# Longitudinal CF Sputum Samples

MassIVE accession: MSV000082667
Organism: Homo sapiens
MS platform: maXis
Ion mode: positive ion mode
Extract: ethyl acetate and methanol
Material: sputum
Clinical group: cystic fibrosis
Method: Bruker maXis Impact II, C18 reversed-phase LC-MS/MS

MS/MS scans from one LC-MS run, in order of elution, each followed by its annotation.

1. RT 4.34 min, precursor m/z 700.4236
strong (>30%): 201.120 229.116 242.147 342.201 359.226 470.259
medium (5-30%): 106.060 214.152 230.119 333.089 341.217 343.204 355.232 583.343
Ion formula C32H58N7O10+; adduct and structure open.

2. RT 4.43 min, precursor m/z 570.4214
strong (>30%): 199.177 213.157 227.173 340.258
medium (5-30%): 129.100 185.161 200.178 201.119 228.175 229.115 [C5H17N4O6+] 231.170 [C11H23N2O3+] 242.144 [C6H20N5O5+] 341.263 439.334
Ion C29H56N5O6+, likely [M+H]+ of C29H55N5O6; structure open.

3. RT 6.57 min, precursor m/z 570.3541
strong (>30%): 184.072
medium (5-30%): 86.088 104.102 124.994 181.022 185.075 258.108 [C8H21NO6P+] 313.272 [C19H37O3+] 331.054 387.290 [C25H39O3+] 437.204 478.262
weak (<5%): 150.137 449.208
Ion C30H53NO7P+, likely [M+H]+ of C30H52NO7P; structure open. Likely class: Glycerophospholipids.

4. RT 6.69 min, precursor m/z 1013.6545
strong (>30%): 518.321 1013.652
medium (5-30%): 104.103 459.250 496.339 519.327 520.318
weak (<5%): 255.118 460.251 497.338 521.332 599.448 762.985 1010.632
Ion formula C48H100N2NaO14P2+; adduct and structure open. Likely class: Glycerophospholipids.

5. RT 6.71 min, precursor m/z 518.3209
strong (>30%): 459.247 [C21H41NaO7P+]
medium (5-30%): 86.090 104.102 146.978 184.070 313.272 [C19H37O3+] 314.272 460.252 518.324 [C24H50NNaO7P+ (precursor)]
weak (<5%): 105.107 221.019 475.219 478.322 515.817
Ion formula C24H50NNaO7P+; adduct and structure open. Likely class: Glycerophospholipids. Co-elutes with 4, which gives this ion as a fragment: possibly formed in the source.

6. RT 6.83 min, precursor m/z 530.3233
strong (>30%): 389.306 [C25H41O3+] 390.310
medium (5-30%): 81.065 107.082 117.065 149.131 [C11H17+] 175.140 184.074 358.309 [C24H40NO+]
weak (<5%): 83.044 104.100 124.993 185.129 199.148 [C15H19+]
Ion formula C27H49NO7P+; adduct and structure open. Likely class: Glycerophospholipids.

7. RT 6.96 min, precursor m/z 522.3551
strong (>30%): 184.071
medium (5-30%): 95.081 104.103 124.996 185.074 258.106 339.289 [C21H39O3+] 340.295 522.349 [C26H53NO7P+ (precursor)]
weak (<5%): 98.980 109.096 186.076 353.287 504.332
Ion formula C26H53NO7P+; adduct and structure open. Likely class: Glycerophospholipids.

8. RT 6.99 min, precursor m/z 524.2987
strong (>30%): 184.072 339.288 [C21H39O3+]
medium (5-30%): 104.102 109.096 124.994 155.006 173.019 [C3H10O6P+] 185.075 340.292 352.285 [C21H38NO3+]
weak (<5%): 95.081 123.113 295.145 365.188
Lipid LPS 18:1 (C24H46NO9P, [M+H]+); chains and positions are not fixed.

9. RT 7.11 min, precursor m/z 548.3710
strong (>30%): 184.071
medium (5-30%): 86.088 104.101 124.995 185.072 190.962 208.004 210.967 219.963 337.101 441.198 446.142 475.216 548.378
Ion formula C28H55NO7P+; adduct and structure open.

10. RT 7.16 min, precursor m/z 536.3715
strong (>30%): 184.071
medium (5-30%): 104.105 105.106 123.037 124.995 161.958 [C3HNO5P+] 165.049 169.080 185.074 258.107 [C8H21NO6P+] 395.344 434.069 473.246 534.386
Ion formula C27H55NO7P+; adduct and structure open. Likely class: Glycerophospholipids.

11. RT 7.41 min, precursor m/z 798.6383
strong (>30%): 184.071 194.999
medium (5-30%): 102.057 104.104 185.072 264.272 363.287 [C23H39O3+] 409.277 435.241 595.344 642.340 655.563 [C43H75O4+] 796.568 798.640 [C46H89NO7P+ (precursor)]
[M+H]+ of PC O-38:3, C46H88NO7P (rule-based lipid annotation).

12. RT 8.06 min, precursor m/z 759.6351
strong (>30%): 184.071
medium (5-30%): 151.145 339.290 340.299 [C24H38N+] 341.304 502.505 577.515 578.517 617.586 741.498
weak (<5%): 352.292 365.313 [C22H41N2O2+] 418.303 619.595
Level 3: SM 38:1;O2 | C43H87N2O6P | [M+H]+.

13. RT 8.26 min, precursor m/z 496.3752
strong (>30%): 322.347 [C22H44N+] 323.354 340.354 [C22H46NO+]
medium (5-30%): 98.980 142.019 255.127 341.359 420.338 422.322
weak (<5%): 126.121 137.123 173.015 291.231 355.360
Ion C25H55NO6P+, likely [M+H]+ of C25H54NO6P; structure open.

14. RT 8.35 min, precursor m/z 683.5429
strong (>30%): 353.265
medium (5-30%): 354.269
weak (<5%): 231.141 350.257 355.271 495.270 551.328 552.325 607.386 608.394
Ion formula C38H76NaO8+; adduct and structure open.

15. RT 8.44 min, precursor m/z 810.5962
strong (>30%): 184.071
medium (5-30%): 146.980 207.997 [C3H8NNaO6P+] 627.531 629.542 751.532 810.595 [C44H86NNaO8P+ (precursor)]
weak (<5%): 185.077 339.285 605.556 607.548 628.538 752.526 753.542 [C41H79NaO8P+]
Ion formula C44H86NNaO8P+; adduct and structure open. Likely class: Glycerophospholipids.

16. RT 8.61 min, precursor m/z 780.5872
strong (>30%): 184.070 389.304 [C25H41O3+]
medium (5-30%): 109.095 118.080 307.306 337.266 339.289 [C21H39O3+] 361.267 363.289 [C23H39O3+] 390.303 392.290 446.333 605.549 [C39H73O4+] 641.580
Ion formula C45H83NO7P+; adduct and structure open. Likely class: Glycerophospholipids.

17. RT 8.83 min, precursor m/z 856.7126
strong (>30%): 184.071
medium (5-30%): 185.075 194.115 854.707 856.715 [C50H99NO7P+ (precursor)]
weak (<5%): 97.021 192.110 577.516 [C37H69O4+] 629.563 671.634 675.519 770.474 795.646 799.554
Lipid: PC O-42:2 (C50H98NO7P, [M+H]+). Only the total of carbons and double bonds is known.

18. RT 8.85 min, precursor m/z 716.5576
strong (>30%): 184.072 339.291
medium (5-30%): 124.996 180.036 293.281 [C20H37O+] 340.301 [C24H38N+] 378.274 [C19H41NO4P+] 576.542 [C34H75NO3P+]
weak (<5%): 140.078 185.075 189.111 251.139 [C11H24O4P+] 325.274 [C20H37O3+] 337.279
[M+H]+ of PC O-32:2, C40H78NO7P (rule-based lipid annotation).

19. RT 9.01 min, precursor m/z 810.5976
strong (>30%): 184.070
medium (5-30%): 146.978 207.995 439.131 605.551 607.562 627.532 628.537 629.545 751.525 [C41H77NaO8P+] 752.524 [C40H76NNaO8P+] 753.538 [C41H79NaO8P+] 754.543 810.597
Ion formula C44H86NNaO8P+; adduct and structure open. Likely class: Glycerophospholipids.

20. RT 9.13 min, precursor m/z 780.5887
strong (>30%): 389.305 [C25H41O3+] 390.305
medium (5-30%): 120.961 164.008 184.070 294.316 [C20H40N+] 337.273 [C21H37O3+] 338.279 [C17H41NO3P+] 363.294 391.317 [C25H43O3+] 392.294 592.537 [C34H75NO4P+] 605.557 [C36H78O4P+] 641.577
Ion formula C45H83NO7P+; adduct and structure open. Likely class: Glycerophospholipids.
